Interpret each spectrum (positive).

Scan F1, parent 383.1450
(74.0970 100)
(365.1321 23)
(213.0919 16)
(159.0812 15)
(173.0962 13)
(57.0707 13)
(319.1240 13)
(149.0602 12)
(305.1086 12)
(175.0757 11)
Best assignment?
Tentative composition C17H23N2O8+. Another ion of the same compound would help confirm this. Confidence 0.74. It comes off at 2.5 min.
Peak assignments: 213.0919 = C14H13O2+ | 175.0757 = C11H11O2+ | 173.0962 = C12H13O+ | 159.0812 = C11H11O+ | 149.0602 = C9H9O2+ | 74.0970 = C4H12N+ | 57.0707 = C4H9+

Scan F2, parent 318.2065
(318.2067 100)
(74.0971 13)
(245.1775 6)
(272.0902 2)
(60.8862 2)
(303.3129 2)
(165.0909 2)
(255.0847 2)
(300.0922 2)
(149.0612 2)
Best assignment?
Composition C19H28NO3+; not identified further. Confidence 0.96. It comes off at 2.5 min.
Peak assignments: 318.2067 = C19H28NO3+ (precursor) | 245.1775 = C16H23NO+• | 165.0909 = C10H13O2+ | 74.0971 = C4H12N+

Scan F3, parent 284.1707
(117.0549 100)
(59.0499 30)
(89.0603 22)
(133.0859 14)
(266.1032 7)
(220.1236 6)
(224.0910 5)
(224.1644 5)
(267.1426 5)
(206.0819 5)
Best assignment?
Likely formula C11H22O7 ([M+NH4]+, ion C11H26NO7+). Likely class: Carboxylic acids and derivatives. Confidence 0.98. It comes off at 2.6 min.
Candidates for C11H22O7 [M+NH4]+, with the chance of each: 19% COC(=O)COCCOCCOCCOCCO | 81% other
Peak assignments: 133.0859 = C6H13O3+ | 117.0549 = C5H9O3+ | 89.0603 = C4H9O2+ | 59.0499 = C3H7O+

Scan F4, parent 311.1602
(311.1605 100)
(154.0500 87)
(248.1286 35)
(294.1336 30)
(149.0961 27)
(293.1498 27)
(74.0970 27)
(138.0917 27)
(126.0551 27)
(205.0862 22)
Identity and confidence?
Tentative composition C15H23N2O5+. Confidence 0.87. It comes off at 2.7 min.
Peak assignments: 311.1605 = C15H23N2O5+ (precursor) | 294.1336 = C15H20NO5+ (NH3 lost) | 293.1498 = C15H21N2O4+ (H2O lost) | 248.1286 = C14H18NO3+ (CH5NO2 lost) | 205.0862 = C12H13O3+ | 154.0500 = C7H8NO3+ | 149.0961 = C10H13O+ | 138.0917 = C8H12NO+ | 126.0551 = C6H8NO2+ | 74.0970 = C4H12N+

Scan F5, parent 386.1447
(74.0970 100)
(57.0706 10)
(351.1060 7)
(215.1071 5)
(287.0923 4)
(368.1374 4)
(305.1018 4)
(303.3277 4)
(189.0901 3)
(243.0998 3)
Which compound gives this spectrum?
Composition C17H24NO9+; not identified further. Another ion of the same compound would help confirm this. Confidence 0.91. It comes off at 2.8 min.
Peak assignments: 287.0923 = C16H15O5+ (CH9NO4 lost) | 215.1071 = C14H15O2+ | 57.0706 = C4H9+

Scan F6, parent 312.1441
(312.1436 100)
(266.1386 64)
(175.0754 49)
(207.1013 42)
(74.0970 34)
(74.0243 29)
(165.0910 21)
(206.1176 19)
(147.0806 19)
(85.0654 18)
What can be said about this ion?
Likely formula C15H21NO6 ([M+H]+, ion C15H22NO6+). Confidence 0.95. It comes off at 2.8 min.
Candidates for C15H21NO6 [M+H]+, with the chance of each: 40% Domoic acid, CC(=CC=CC(C)C(=O)O)C1CNC(C(=O)O)C1CC(=O)O | 60% other
Peak assignments: 312.1436 = C15H22NO6+ (precursor) | 266.1386 = C14H20NO4+ (CH2O2 lost) | 207.1013 = C12H15O3+ | 206.1176 = C12H16NO2+ | 175.0754 = C11H11O2+ | 165.0910 = C10H13O2+ | 147.0806 = C10H11O+ | 85.0654 = C5H9O+ | 74.0970 = C4H12N+ | 74.0243 = C2H4NO2+

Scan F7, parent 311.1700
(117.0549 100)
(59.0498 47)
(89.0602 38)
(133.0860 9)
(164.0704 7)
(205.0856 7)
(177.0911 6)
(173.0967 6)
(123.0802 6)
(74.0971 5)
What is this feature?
Likely formula C13H26O8 ([M+H]+, ion C13H27O8+). Confidence 0.93. It comes off at 3.0 min.
Candidates for C13H26O8 [M+H]+, with the chance of each: 15% COC(=O)COCCOCCOCCOCCOCCO | 85% other
Peak assignments: 177.0911 = C11H13O2+ | 133.0860 = C6H13O3+ | 123.0802 = C8H11O+ | 117.0549 = C5H9O3+ | 89.0602 = C4H9O2+ | 59.0498 = C3H7O+

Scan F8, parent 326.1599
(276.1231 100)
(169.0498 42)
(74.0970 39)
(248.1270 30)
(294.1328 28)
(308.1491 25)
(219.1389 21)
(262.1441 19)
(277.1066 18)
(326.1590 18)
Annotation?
Likely formula C16H23NO6 ([M+H]+, ion C16H24NO6+). Confidence 0.75. It comes off at 4.4 min.
Peak assignments: 326.1590 = C16H24NO6+ (precursor) | 308.1491 = C16H22NO5+ (H2O lost) | 276.1231 = C15H18NO4+ (CH6O2 lost) | 262.1441 = C15H20NO3+ (CH2O2 + H2O lost) | 219.1389 = C14H19O2+ | 169.0498 = C8H9O4+ | 74.0970 = C4H12N+

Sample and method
Source given for the study: environmental samples
MS platform: Q Exactive
Preparation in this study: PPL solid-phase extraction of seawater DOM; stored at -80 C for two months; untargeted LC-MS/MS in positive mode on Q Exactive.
This injection: time: start (T0); material: seawater dissolved organic matter (PPL extract); depth: 95m; method: LC-MS/MS positive mode, Q Exactive; setting: shipboard incubation experiment
Dataset: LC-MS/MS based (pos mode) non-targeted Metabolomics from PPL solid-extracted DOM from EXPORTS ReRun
Tags: dom, EXPORTS, Marine Metabolomics
